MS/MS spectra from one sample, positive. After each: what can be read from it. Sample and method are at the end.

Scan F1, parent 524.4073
104.1070 100 C5H14NO+
184.0734 93 C5H15NO4P+
86.0964 51 C5H12N+
124.9998 28 C2H6O4P+
62.0603 21 C2H8NO+
60.0810 18 C3H10N+
98.9842 17 H4O4P+
339.2889 11
57.0702 10 C4H9+
75.0441 10 C3H7O2+
481.3649 9 C25H54O6P+ loss of C2H5N
71.0856 8 C5H11+
506.3571 8
71.0730 6
85.1012 5 C6H13+
57.0338 5 C3H5O+
155.0101 4
88.0392 4
69.0700 3
83.0856 3
95.0855 3
383.3896 3
Annotation: Ion C27H59NO6P+, likely [M+H]+ of C27H58NO6P; structure open. Likely class: Glycerophospholipids. RT 3.5 min.

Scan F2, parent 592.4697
104.1070 100 C5H14NO+
86.0964 34 C5H12N+
184.0734 22 C5H15NO4P+
124.9998 19 C2H6O4P+
592.4706 18 C32H67NO6P+ (precursor)
60.0810 14 C3H10N+
71.0730 5
98.9842 4
Annotation: [M+H]+ of LPC O-24:1, C32H66NO6P. RT 3.5 min.

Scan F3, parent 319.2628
319.2627 100 C21H35O2+ (precursor)
93.0698 58 C7H9+
81.0698 48 C6H9+
121.1010 45 C9H13+
67.0543 45 C5H7+
95.0854 39 C7H11+
79.0541 36 C6H7+
119.0854 31 C9H11+
107.0854 31 C8H11+
91.0541 31 C7H7+
105.0698 29 C8H9+
133.1010 24 C10H13+
287.2365 21 C20H31O+ loss of CH4O
135.1167 19 C10H15+
147.1166 18 C11H15+
69.0699 16 C5H9+
269.2261 16 C20H29+ loss of CH6O2
109.1011 15 C8H13+
131.0854 14 C10H11+
55.0545 14 C4H7+
161.1322 12 C12H17+
245.2261 12 C18H29+ loss of C3H6O2
Annotation: Ion formula C21H35O2+; adduct and structure open. RT 3.5 min.

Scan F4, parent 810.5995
184.0734 100 C5H15NO4P+
86.0964 34 C5H12N+
124.9998 22 C2H6O4P+
60.0810 6 C3H10N+
98.9842 4 H4O4P+
71.0730 4
57.0702 3
104.1070 2
71.0856 2
Annotation: Level 3: PC 38:4 | C46H84NO8P | [M+H]+. Only the total of carbons and double bonds is known. RT 3.5 min.

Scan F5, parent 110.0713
110.0713 100 C5H8N3+ (precursor)
69.0449 14 C3H5N2+ loss of C2H3N
68.0496 9 C4H6N+ loss of CH2N2
87.0041 7
83.0603 4 C4H7N2+ loss of HCN
93.0448 4 C5H5N2+ loss of NH3
77.9988 3
82.0652 3
92.0494 1
56.0498 1 C3H6N+ loss of C2H2N2
67.0292 1 C3H3N2+ loss of C2H5N
Annotation: Ion formula C5H8N3+; adduct and structure open. RT 3.5 min.

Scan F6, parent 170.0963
170.0963 100 C12H12N+ (precursor)
93.0573 26 C6H7N+•
92.0494 18 C6H6N+ loss of C6H6
124.0869 2
84.0443 2
83.0605 1
65.0387 1 C5H5+
153.0698 1 C12H9+ loss of NH3
59.0607 1
124.0758 1
70.0653 1 C4H8N+
124.1120 1
98.0712 1
82.0652 1
56.0498 1
110.0599 1
152.0707 1
86.0600 1
114.0550 1
114.0663 1
69.0700 1
81.0448 1
Annotation: Ion formula C12H12N+; adduct and structure open. Likely class: Benzene and substituted derivatives. RT 3.5 min.

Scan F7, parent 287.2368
287.2367 100 C20H31O+ (precursor)
105.0699 62 C8H9+
269.2263 37 C20H29+ loss of H2O
131.0855 32 C10H11+
113.0596 22
171.1168 19 C13H15+
117.0698 18 C9H9+
91.0542 18 C7H7+
129.0698 15 C10H9+
157.1012 14 C12H13+
145.1011 13 C11H13+
119.0855 11 C9H11+
143.0855 10 C11H11+
57.0702 10 C4H9+
133.1012 9 C10H13+
185.1325 9 C14H17+
81.0699 9 C6H9+
243.2108 8 C18H27+ loss of C2H4O
203.1794 7 C15H23+ loss of C5H8O
67.0543 7 C5H7+
199.1481 7 C15H19+ loss of C5H12O
71.0856 7 C5H11+
Annotation: Ion formula C20H31O+; adduct and structure open. RT 3.5 min.

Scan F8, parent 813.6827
184.0733 100 C5H15NO4P+
86.0964 32 C5H12N+
124.9998 24 C2H6O4P+
60.0810 6 C3H10N+
98.9841 4 H4O4P+
71.0730 4
104.1069 2
Annotation: Fragments are those of a sphingomyelin. Mass fits SM 42:2;O2, C47H93N2O6P, as [M+H]+. Only the total of carbons and double bonds is known. RT 3.5 min.

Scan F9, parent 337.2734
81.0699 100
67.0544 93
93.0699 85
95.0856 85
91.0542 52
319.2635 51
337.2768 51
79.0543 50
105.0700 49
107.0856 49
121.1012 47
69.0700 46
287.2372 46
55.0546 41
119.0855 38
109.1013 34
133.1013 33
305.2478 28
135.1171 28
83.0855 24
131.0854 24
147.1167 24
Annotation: Unassigned. RT 3.6 min.

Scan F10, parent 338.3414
338.3413 100 C22H44NO+ (precursor)
69.0699 74 C5H9+
83.0854 56 C6H11+
57.0701 50 C4H9+
55.0545 48 C4H7+
97.1011 44 C7H13+
95.0854 35 C7H11+
81.0698 34 C6H9+
321.3148 32 C22H41O+ loss of NH3
71.0855 26 C5H11+
303.3043 22 C22H39+ loss of H2O + NH3
67.0543 20 C5H7+
109.1011 19 C8H13+
135.1167 18 C10H15+
93.0698 18 C7H9+
121.1011 17 C9H13+
111.1167 16 C8H15+
100.0756 16 C5H10NO+
97.0647 16 C6H9O+
114.0913 15 C6H12NO+
107.0854 15 C8H11+
149.1324 13 C11H17+
Annotation: Lipid FA 22:1 amide (C22H43NO, [M+H]+), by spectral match. Double-bond position and branching are not determined. Compound class: fatty acid amide. RT 3.6 min.

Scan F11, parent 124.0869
124.0870 100 C6H10N3+ (precursor)
83.0604 14 C4H7N2+ loss of C2H3N
96.0444 9
80.0495 8 C5H6N+ loss of CH4N2
107.0604 7 C6H7N2+ loss of NH3
81.0448 5 C4H5N2+ loss of C2H5N
56.0498 4 C3H6N+ loss of C3H4N2
97.0759 2 C5H9N2+ loss of HCN
78.0338 2 C5H4N+ loss of CH6N2
81.0529 1
54.0342 1 C3H4N+ loss of C3H6N2
82.0652 1 C5H8N+ loss of CH2N2
70.0651 1 C4H8N+ loss of C2H2N2
66.0340 1
Annotation: Ion formula C6H10N3+; adduct and structure open. RT 3.6 min.

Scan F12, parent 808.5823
86.0964 100 C5H12N+
146.9818 98 C2H5NaO4P+
184.0733 61
625.5156 43
67.0544 34 C5H7+
81.0699 32 C6H9+
95.0855 25 C7H11+
57.0702 25 C4H9+
71.0730 21
71.0856 17 C5H11+
124.9999 16
749.5077 16 C41H75NaO8P+ loss of C3H9N
69.0699 13 C5H9+
808.5822 12 C44H84NNaO8P+ (precursor)
79.0542 10 C6H7+
85.1010 10 C6H13+
109.1010 10 C8H13+
83.0856 9 C6H11+
93.0700 9 C7H9+
91.0542 8 C7H7+
603.5342 7
667.6022 7
Annotation: Ion formula probably C44H84NNaO8P+. RT 3.6 min.

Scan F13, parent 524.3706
104.1070 100 C5H14NO+
184.0734 100 C5H15NO4P+
86.0964 52 C5H12N+
524.3705 36 C26H55NO7P+ (precursor)
124.9998 28 C2H6O4P+
339.2891 19 C21H39O3+
62.0603 19 C2H8NO+
60.0810 17 C3H10N+
98.9842 16 H4O4P+
88.0393 11 C3H6NO2+
57.0702 9 C4H9+
75.0441 9 C3H7O2+
506.3583 8 C26H53NO6P+ loss of H2O
71.0856 7 C5H11+
481.3655 7 C25H54O6P+ loss of HNCO
155.0104 6 C3H8O5P+
71.0730 6
69.0700 5 C5H9+
57.0338 5 C3H5O+
106.0499 5 C3H8NO3+
95.0855 4 C7H11+
83.0855 4
Annotation: lysophosphatidylcholine; LPC 18:0; C26H54NO7P; [M+H]+. Branching and the place of the chain on the backbone are not determined. RT 3.6 min.

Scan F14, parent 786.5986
184.0732 100 C5H15NO4P+
86.0964 33 C5H12N+
124.9998 23 C2H6O4P+
60.0810 7 C3H10N+
98.9841 4 H4O4P+
71.0730 4
104.1069 2
Annotation: PC 36:2, C44H84NO8P, [M+H]+; phosphatidylcholine by its class-specific fragments. RT 3.6 min.

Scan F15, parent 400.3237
400.3240 100 C23H46NO2S+ (precursor)
296.3309 15 C20H42N+
69.0700 13 C5H9+
55.0546 13 C4H7+
87.0263 12 C4H7S+
81.0699 12 C6H9+
83.0855 12 C6H11+
95.0855 11 C7H11+
58.9953 11 C2H3S+
67.0544 11 C5H7+
57.0702 9 C4H9+
76.0216 9 C2H6NS+
354.3188 8 C22H44NS+ loss of CH2O2
97.1012 8 C7H13+
184.0734 7
109.1012 6 C8H13+
383.2979 6 C23H43O2S+ loss of NH3
101.0419 6 C5H9S+
71.0856 5 C5H11+
85.0285 5 C4H5O2+
116.0528 4 C5H10NS+
88.0215 4 C3H6NS+
Annotation: Formula only (level 4): C23H45NO2S, [M+H]+. RT 3.6 min.

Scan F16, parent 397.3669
95.0855 100 C7H11+
81.0699 98 C6H9+
69.0700 72 C5H9+
97.1012 68 C7H13+
83.0855 63 C6H11+
67.0544 61 C5H7+
109.1012 56 C8H13+
55.0546 44 C4H7+
57.0702 36 C4H9+
75.0441 36 C3H7O2+
57.0338 35 C3H5O+
147.1167 34 C11H15+
111.1168 32 C8H15+
123.1168 26 C9H15+
93.0698 26 C7H9+
71.0856 25 C5H11+
161.1324 25 C12H17+
105.0699 24 C8H9+
107.0856 24 C8H11+
184.0736 23
135.1167 21 C10H15+
121.1013 20 C9H13+
Annotation: Ion formula C25H49O3+; adduct and structure open. RT 3.6 min.

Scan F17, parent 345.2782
345.2785 100 C23H37O2+ (precursor)
91.0542 33 C7H7+
81.0699 32 C6H9+
93.0698 29 C7H9+
67.0543 28 C5H7+
95.0855 27 C7H11+
105.0699 26 C8H9+
119.0855 22 C9H11+
133.1012 21 C10H13+
107.0855 20 C8H11+
313.2523 19 C22H33O+ loss of CH4O
79.0542 18 C6H7+
57.0338 18 C3H5O+
121.1011 17 C9H13+
131.0856 16 C10H11+
145.1012 16 C11H13+
57.0702 14 C4H9+
147.1167 13 C11H15+
109.1012 13 C8H13+
75.0441 12 C3H7O2+
295.2419 12 C22H31+ loss of CH6O2
161.1326 11 C12H17+
Annotation: Ion formula C23H37O2+; adduct and structure open. RT 3.6 min.

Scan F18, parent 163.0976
163.0979 100 C8H11N4+ (precursor)
122.0713 50 C6H8N3+ loss of C2H3N
54.0342 29 C3H4N+
81.0447 26 C4H5N2+ loss of C4H6N2
136.0869 22 C7H10N3+ loss of HCN
93.0699 20
123.0790 20 C6H9N3+•
82.0525 18
95.0604 18 C5H7N2+ loss of C3H4N2
107.0855 17
85.0477 15
121.1011 14
79.0542 14 C6H7+ loss of C2H4N4
81.0699 12 C6H9+ loss of C2H2N4
146.0711 9 C8H8N3+ loss of NH3
140.0819 9
117.0746 8
95.0856 8
121.0761 8 C7H9N2+ loss of CH2N2
84.0443 8
67.0543 6 C5H7+ loss of C3H4N4
135.1170 6
Annotation: Ion formula C8H11N4+; adduct and structure open. RT 3.6 min.

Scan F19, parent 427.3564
427.3556 100 C29H47O2+ (precursor)
83.0855 41 C6H11+
55.0546 28 C4H7+
69.0700 25 C5H9+
81.0699 16 C6H9+
95.0856 8 C7H11+
67.0543 8 C5H7+
57.0701 7 C4H9+
97.1012 7 C7H13+
93.0699 5 C7H9+
107.0855 5 C8H11+
409.3477 5 C29H45O+ loss of H2O
71.0857 5 C5H11+
109.1012 5 C8H13+
97.0650 4 C6H9O+
271.2058 3 C19H27O+
105.0699 3 C8H9+
157.1012 3 C12H13+
79.0542 3 C6H7+
119.0855 3 C9H11+
135.1170 2 C10H15+
58.9952 2
Annotation: Ion formula C29H47O2+; adduct and structure open. Likely class: Steroids and steroid derivatives. RT 3.6 min.

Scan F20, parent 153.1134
153.1135 100 C7H13N4+ (precursor)
112.0869 95 C5H10N3+ loss of C2H3N
70.0652 30 C4H8N+ loss of C3H5N3
111.0916 26 C6H11N2+ loss of CH2N2
110.0349 26
110.0713 24 C5H8N3+ loss of C2H5N
95.0604 23 C5H7N2+ loss of C2H6N2
136.0869 22 C7H10N3+ loss of NH3
85.0760 18 C4H9N2+ loss of C3H4N2
83.0492 14
111.0797 13
72.0808 10 C4H10N+ loss of C3H3N3
126.1026 10 C6H12N3+ loss of HCN
68.0496 10 C4H6N+ loss of C3H7N3
93.0700 8
55.0546 7 C4H7+ loss of C3H6N4
71.0604 7 C3H7N2+ loss of C4H6N2
69.0448 6 C3H5N2+ loss of C4H8N2
59.0607 6 C2H7N2+ loss of C5H6N2
79.0542 6
109.0761 6 C6H9N2+ loss of CH4N2
83.0603 5 C4H7N2+ loss of C3H6N2
Annotation: Ion formula C7H13N4+; adduct and structure open. RT 3.6 min.

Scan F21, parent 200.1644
154.1591 100 C10H20N+ loss of CH2O2
200.1647 89 C11H22NO2+ (precursor)
86.0964 49 C5H12N+
69.0700 26 C5H9+
123.0805 20 C8H11O+ loss of C3H11NO
71.0856 18 C5H11+
151.0756 17
98.0964 16 C6H12N+
88.0393 13 C3H6NO2+
70.0651 12 C4H8N+
84.0444 9 C4H6NO+
154.1234 7 C9H16NO+ loss of C2H6O
84.0808 7 C5H10N+
98.0601 6 C5H8NO+
112.1120 6 C7H14N+ loss of C4H8O2
155.0816 6
95.0855 6 C7H11+
177.0084 6
105.0698 6 C8H9+ loss of C3H13NO2
160.0744 6
81.0698 6 C6H9+
55.0546 5 C4H7+
Annotation: Ion formula C11H22NO2+; adduct and structure open. RT 3.6 min.

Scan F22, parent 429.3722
429.3724 100 C29H49O2+ (precursor)
81.0699 21 C6H9+
95.0855 17 C7H11+
69.0699 10 C5H9+
107.0855 7 C8H11+
411.3615 7 C29H47O+ loss of H2O
83.0855 7 C6H11+
57.0702 6 C4H9+
109.1012 6 C8H13+
55.0545 6 C4H7+
175.1116 6 C12H15O+
93.0699 5 C7H9+
157.1012 5 C12H13+
67.0544 5 C5H7+
159.1166 5 C12H15+
105.0699 5 C8H9+
79.0542 5 C6H7+
145.1011 5 C11H13+
71.0855 4 C5H11+
119.0855 4 C9H11+
97.0647 4 C6H9O+
147.1169 4 C11H15+
Annotation: Ion C29H49O2+, likely [M+H]+ of C29H48O2; structure open. Likely class: Steroids and steroid derivatives. RT 3.6 min.
Possible structures for C29H48O2 [M+H]+ (probability): CCC(CCC(C)C1CCC2C3C(=O)C=C4CC(O)CCC4(C)C3CCC12C)C(C)C: 46%; Stigmastane-3,6-dione, CCC(CCC(C)C1CCC2C3CC(=O)C4CC(=O)CCC4(C)C3CCC12C)C(C)C: 8%; CCC(CCC(C)C1CCC2C3C(C=O)=C4CC(O)CCC4(C)C3CCC12C)C(C)C: 4%; CCC(CCC(C)C1CCC2C3C(=O)C(=O)C4CCCCC4(C)C3CCC12C)C(C)C: 3%; other: 39%

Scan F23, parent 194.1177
194.1179 100 C11H16NO2+ (precursor)
135.0441 92 C8H7O2+ loss of C3H9N
120.0808 37 C8H10N+ loss of C3H6O2
58.0654 24 C3H8N+
107.0491 17 C7H7O+ loss of C4H9NO
136.0870 14
148.1120 14 C10H14N+ loss of CH2O2
153.1135 12
110.0714 10
112.0870 10
111.0916 9
151.0975 9
105.0699 8 C8H9+ loss of C3H7NO2
148.0758 8 C9H10NO+ loss of C2H6O
177.1141 6
70.0653 6 C4H8N+
95.0603 5
109.0762 5
103.0543 4 C8H7+ loss of C3H9NO2
81.0447 4
83.0602 4
85.0760 4
Annotation: Ion formula C11H16NO2+; adduct and structure open. RT 3.6 min.

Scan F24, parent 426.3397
426.3401 100 C25H48NO2S+ (precursor)
81.0700 18 C6H9+
67.0544 16 C5H7+
55.0546 16 C4H7+
95.0855 16 C7H11+
69.0700 16 C5H9+
322.3465 13 C22H44N+
58.9952 11 C2H3S+
83.0855 11 C6H11+
87.0263 11 C4H7S+
76.0216 8 C2H6NS+
109.1014 7 C8H13+
57.0702 6 C4H9+
97.1012 6 C7H13+
380.3340 5 C24H46NS+ loss of CH2O2
79.0543 5 C6H7+
93.0699 5 C7H9+
107.0853 4 C8H11+
101.0419 4 C5H9S+
88.0391 4 C3H6NO2+
56.0498 3 C3H6N+
85.0283 3 C4H5O2+
Annotation: Formula only (level 4): C25H47NO2S, [M+H]+. RT 3.7 min.

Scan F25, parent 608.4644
104.1070 100 C5H14NO+
184.0734 97 C5H15NO4P+
86.0964 54 C5H12N+
124.9998 32 C2H6O4P+
608.4650 20 C32H67NO7P+ (precursor)
60.0810 19 C3H10N+
71.0730 7
590.4529 5 C32H65NO6P+ loss of H2O
98.9842 4 H4O4P+
57.0702 3
Annotation: LPC 24:0, C32H66NO7P, [M+H]+; lysophosphatidylcholine by its class-specific fragments. Branching and the place of the chain on the backbone are not determined. RT 3.7 min.

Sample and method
Sample origin: Mus musculus
Mass spectrometer: Q Exactive
Study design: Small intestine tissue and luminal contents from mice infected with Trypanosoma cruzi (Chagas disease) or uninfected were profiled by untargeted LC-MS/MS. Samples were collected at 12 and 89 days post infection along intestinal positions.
Distance from anus: 10 cm
Health: Chagas disease
Setting: ileum
Treatment: Trypanosoma cruzi infection
Method: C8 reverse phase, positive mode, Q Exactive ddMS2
Time: 12 days post infection
Material: small intestine tissue
Title: Mice GIMap Small-Intestine Positive
